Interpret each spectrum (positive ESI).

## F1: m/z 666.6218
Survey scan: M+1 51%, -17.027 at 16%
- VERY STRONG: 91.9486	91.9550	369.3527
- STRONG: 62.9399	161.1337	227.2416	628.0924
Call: CE 18:2, C45H76O2, [M+NH4]+; cholesteryl ester by its class-specific fragments. Observed at 1345 s. CE 27.5.
Annotated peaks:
369.3527: C27H45+
161.1337: C12H17+

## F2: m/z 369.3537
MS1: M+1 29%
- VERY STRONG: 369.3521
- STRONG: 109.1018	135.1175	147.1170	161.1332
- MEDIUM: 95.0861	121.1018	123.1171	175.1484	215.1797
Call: The ion is C27H45+. Likely class: Steroids and steroid derivatives. Observed at 1358 s. CE 27.5.
Annotated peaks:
369.3521: C27H45+ precursor
215.1797: C16H23+
175.1484: C13H19+
161.1332: C12H17+
147.1170: C11H15+
135.1175: C10H15+
123.1171: C9H15+
121.1018: C9H13+
109.1018: C8H13+
95.0861: C7H11+

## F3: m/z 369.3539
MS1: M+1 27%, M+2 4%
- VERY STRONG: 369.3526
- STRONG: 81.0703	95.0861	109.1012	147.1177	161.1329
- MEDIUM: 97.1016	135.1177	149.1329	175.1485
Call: The ion is C27H45+. Likely class: Steroids and steroid derivatives. Observed at 1380 s. CE 27.5.
Annotated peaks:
369.3526: C27H45+ precursor
175.1485: C13H19+
161.1329: C12H17+
149.1329: C11H17+
147.1177: C11H15+
135.1177: C10H15+
109.1012: C8H13+
97.1016: C7H13+
95.0861: C7H11+
81.0703: C6H9+

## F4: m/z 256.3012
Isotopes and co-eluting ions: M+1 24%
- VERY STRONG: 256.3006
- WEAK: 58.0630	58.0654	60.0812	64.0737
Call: C17H38N+; most likely C17H38N as [M]+. No structure assigned. Likely class: Organonitrogen compounds. Observed at 1380 s. CE 27.5.
Chance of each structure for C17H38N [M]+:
Trimethyltetradecylammonium, CCCCCCCCCCCCCC[N+](C)(C)C 30%
something else 70%
Annotated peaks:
256.3006: C17H38N+ precursor
60.0812: C3H10N+
58.0654: C3H8N+

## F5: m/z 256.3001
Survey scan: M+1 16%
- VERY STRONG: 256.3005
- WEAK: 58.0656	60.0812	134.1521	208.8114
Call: The ion is C17H38N+. Likely class: Organonitrogen compounds. Observed at 1522 s. CE 27.5.
Annotated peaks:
256.3005: C17H38N+ precursor
60.0812: C3H10N+
58.0656: C3H8N+

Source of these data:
Mass spectrometer: Thermo Q Exactive Orbitrap
Run type: pooled QC
Sample: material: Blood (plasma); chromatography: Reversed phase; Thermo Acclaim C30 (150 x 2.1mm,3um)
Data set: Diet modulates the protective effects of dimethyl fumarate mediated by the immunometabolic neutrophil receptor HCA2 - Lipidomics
